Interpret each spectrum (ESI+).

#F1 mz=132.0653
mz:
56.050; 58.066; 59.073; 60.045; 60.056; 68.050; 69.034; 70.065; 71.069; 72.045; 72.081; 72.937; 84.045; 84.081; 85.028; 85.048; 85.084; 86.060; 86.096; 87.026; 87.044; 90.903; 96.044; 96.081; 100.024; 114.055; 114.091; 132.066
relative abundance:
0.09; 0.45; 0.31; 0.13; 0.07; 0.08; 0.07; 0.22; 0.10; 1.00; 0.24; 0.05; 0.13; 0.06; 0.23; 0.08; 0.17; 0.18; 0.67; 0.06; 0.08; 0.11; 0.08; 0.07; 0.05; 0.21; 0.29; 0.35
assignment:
C3H6N+ (C2H4O3 lost); C3H8N+ (C2H2O3 lost); -; C2H6NO+ (C3H4O2 lost); -; C4H6N+ (CH2O2 + H2O lost); C4H5O+ (CH5NO2 lost); C4H8N+ (CH2O3 lost); -; C3H6NO+ (C2H4O2 lost); -; -; C4H6NO+ (CH4O2 lost); -; C4H5O2+ (CH5NO lost); -; -; C4H8NO+ (CH2O2 lost); -; -; C4H7O2+ (CH3NO lost); -; C5H6NO+ (2 H2O lost); -; -; C5H8NO2+ (H2O lost); -; precursor
Result: The ion is C5H10NO3+. Confidence 0.97. RT = 0.3 min

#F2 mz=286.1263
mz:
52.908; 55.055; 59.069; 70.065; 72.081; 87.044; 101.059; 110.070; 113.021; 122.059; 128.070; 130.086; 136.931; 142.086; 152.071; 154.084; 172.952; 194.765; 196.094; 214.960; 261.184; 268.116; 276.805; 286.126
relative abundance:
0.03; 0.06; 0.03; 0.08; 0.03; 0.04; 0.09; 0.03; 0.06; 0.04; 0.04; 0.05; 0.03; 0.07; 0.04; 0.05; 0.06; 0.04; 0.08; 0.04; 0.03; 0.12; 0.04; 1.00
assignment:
-; C4H7+; -; C4H8N+; C4H10N+; C4H7O2+ (C7H14NNaO4 lost); C5H9O2+ (C6H12NNaO4 lost); -; C3H6NaO3+ (C8H15NO3 lost); C7H8NO+ (C4H13NaO5 lost); C6H10NO2+ (C5H11NaO4 lost); C6H12NO2+ (C5H9NaO4 lost); -; C7H12NO2+ (C4H9NaO4 lost); C8H10NO2+ (C3H11NaO4 lost); C6H13NNaO2+ (C5H8O4 lost); -; -; C8H15NNaO3+ (C3H6O3 lost); -; -; C11H19NNaO5+ (H2O lost); -; precursor
Result: C11H21NNaO6+; most likely C11H21NO6 as [M+Na]+. No structure assigned. Another ion of the same compound would help confirm this. Confidence 0.90. RT = 0.4 min

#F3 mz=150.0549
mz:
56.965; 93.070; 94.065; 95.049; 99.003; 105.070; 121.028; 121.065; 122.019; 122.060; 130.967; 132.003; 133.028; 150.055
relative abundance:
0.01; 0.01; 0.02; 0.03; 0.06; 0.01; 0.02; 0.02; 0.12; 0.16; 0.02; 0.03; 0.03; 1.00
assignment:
-; -; C6H8N+ (C2O2 lost); C6H7O+ (C2HNO lost); -; -; C7H5O2+ (CH3N lost); -; -; C7H8NO+ (CO lost); -; -; C8H5O2+ (NH3 lost); precursor
Result: The ion is C8H8NO2+. Confidence 0.93. RT = 0.6 min

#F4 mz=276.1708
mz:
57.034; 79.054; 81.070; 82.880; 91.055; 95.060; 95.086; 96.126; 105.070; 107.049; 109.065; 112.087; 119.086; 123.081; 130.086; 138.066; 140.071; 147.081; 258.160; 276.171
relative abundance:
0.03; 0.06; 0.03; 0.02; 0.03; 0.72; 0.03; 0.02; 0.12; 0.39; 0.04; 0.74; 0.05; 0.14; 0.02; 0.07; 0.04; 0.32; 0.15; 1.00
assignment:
C3H5O+; C6H7+ (C9H15N3O2 lost); -; -; C7H7+ (C8H15N3O2 lost); C5H7N2+ (C10H15NO2 lost); -; -; C8H9+ (C7H13N3O2 lost); C7H7O+ (C8H15N3O lost); C7H9O+ (C8H13N3O lost); C5H10N3+ (C10H12O2 lost); C9H11+ (C6H11N3O2 lost); -; -; C6H8N3O+ (C9H14O lost); -; C10H11O+ (C5H11N3O lost); C15H20N3O+ (H2O lost); precursor
Result: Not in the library, but it fragments like FA 9:2;O amide of histamine offset by +12.0000 = +C. Likely C15H21N3O2, observed as [M+H]+. Treat the relationship as a lead only. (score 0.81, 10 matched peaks). RT = 2.5 min

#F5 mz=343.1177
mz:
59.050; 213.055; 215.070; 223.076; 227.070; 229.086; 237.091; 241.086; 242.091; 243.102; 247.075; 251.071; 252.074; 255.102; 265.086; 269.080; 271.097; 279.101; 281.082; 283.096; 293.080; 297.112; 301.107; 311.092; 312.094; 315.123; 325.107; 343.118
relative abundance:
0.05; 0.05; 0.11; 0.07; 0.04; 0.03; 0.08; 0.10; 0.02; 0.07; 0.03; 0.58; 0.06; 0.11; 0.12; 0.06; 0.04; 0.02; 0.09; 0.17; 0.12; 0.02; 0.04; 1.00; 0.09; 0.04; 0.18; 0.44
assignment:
C3H7O+; C13H9O3+ (C6H10O3 lost); C13H11O3+ (C6H8O3 lost); C15H11O2+ (C4H8O4 lost); -; -; C16H13O2+ (C3H6O4 lost); C15H13O3+ (C4H6O3 lost); -; C15H15O3+ (C4H4O3 lost); -; C16H11O3+ (C3H8O3 lost); -; C16H15O3+ (C3H4O3 lost); C17H13O3+ (C2H6O3 lost); C16H13O4+ (C3H6O2 lost); C16H15O4+ (C3H4O2 lost); -; -; C17H15O4+ (C2H4O2 lost); C18H13O4+ (CH6O2 lost); -; -; C18H15O5+ (CH4O lost); -; -; C19H17O5+ (H2O lost); precursor
Result: The ion is C19H19O6+. Confidence 1.00. RT = 2.7 min

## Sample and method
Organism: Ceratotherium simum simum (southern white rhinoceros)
Mass spectrometer: Q Exactive
Extract: methanol-water (1:1)
Sex: female
Method: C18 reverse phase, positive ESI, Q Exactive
Health: healthy
Material: feces
Setting: zoo
Latitude and longitude as deposited: 32.88 N, 117.23 W
Study: SD Zoo - Rhino fecal samples 2019
Keywords: Rhino, fecal
